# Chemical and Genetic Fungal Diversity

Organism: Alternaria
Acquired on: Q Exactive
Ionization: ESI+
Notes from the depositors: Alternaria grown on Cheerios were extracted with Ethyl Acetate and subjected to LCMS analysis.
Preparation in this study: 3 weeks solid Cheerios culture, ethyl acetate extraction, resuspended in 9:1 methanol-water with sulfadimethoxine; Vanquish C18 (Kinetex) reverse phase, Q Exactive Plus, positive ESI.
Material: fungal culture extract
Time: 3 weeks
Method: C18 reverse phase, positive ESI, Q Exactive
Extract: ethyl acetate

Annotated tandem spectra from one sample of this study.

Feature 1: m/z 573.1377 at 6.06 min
Mid, 8-33%:
537.1171 [C31H21O9+] / 506.0982 [C30H18O8+•] / 406.1027 [C23H18O7+•] / 388.0931 [C23H16O6+•] / 359.0907 [C22H15O5+] / 345.0748 [C21H13O5+] / 271.0596 [C15H11O5+]
High, above 33% of base peak:
573.1378 [C31H25O11+ (precursor)] / 555.1270 [C31H23O10+] / 405.0959 [C23H17O7+]
Annotation: Likely formula C31H24O11 ([M+H]+, ion C31H25O11+).
Possible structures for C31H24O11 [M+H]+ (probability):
Verrulactone D, COc1cc(O)c(C(=O)O)c(-c2cc3c(=O)c4c(C)c(-c5cc(OC)cc(O)c5C(=O)O)cc(O)c4oc3cc2C)c1: 0.18
COc1cc(O)c(Oc2cc(C)cc(O)c2C(=O)O)c(C2=C(c3c(O)cc(C)cc3O)c3c(O)cc(O)cc3C2=O)c1 (in silico): 0.09
other: 0.73

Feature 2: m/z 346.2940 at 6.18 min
Mid, 8-33%:
300.2887 [C18H38NO2+] / 282.2787 [C18H36NO+] / 95.0854 [C7H11+] / 81.0698 [C6H9+]
High, above 33% of base peak:
346.2943 [C19H40NO4+ (precursor)] / 328.2836 [C19H38NO3+] / 310.2734 [C19H36NO2+] / 264.2682 [C18H34N+] / 88.0392 [C3H6NO2+] / 60.0446 [C2H6NO+]
Annotation: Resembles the [M+H]+ spectrum of Cer 20:0;O3 (m/z 360.3108); the precursor differs by -CH2. 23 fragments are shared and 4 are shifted. Ion C19H40NO4+, neutral C19H39NO4. The formula is firmer than the structure.

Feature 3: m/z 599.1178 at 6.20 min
Low, below 8%:
553.1140 [C31H21O10+] / 441.0601 [C25H13O8+] / 431.0754 [C24H15O8+] / 403.0806 [C23H15O7+] / 109.0283 [C6H5O2+]
Mid, 8-33%:
599.1174 [C32H23O12+ (precursor)] / 582.1096 / 521.0856 [C30H17O9+] / 449.0862 [C24H17O9+]
High, above 33% of base peak:
581.1067 [C32H21O11+]
Annotation: Likely formula C32H22O12 ([M+H]+, ion C32H23O12+).
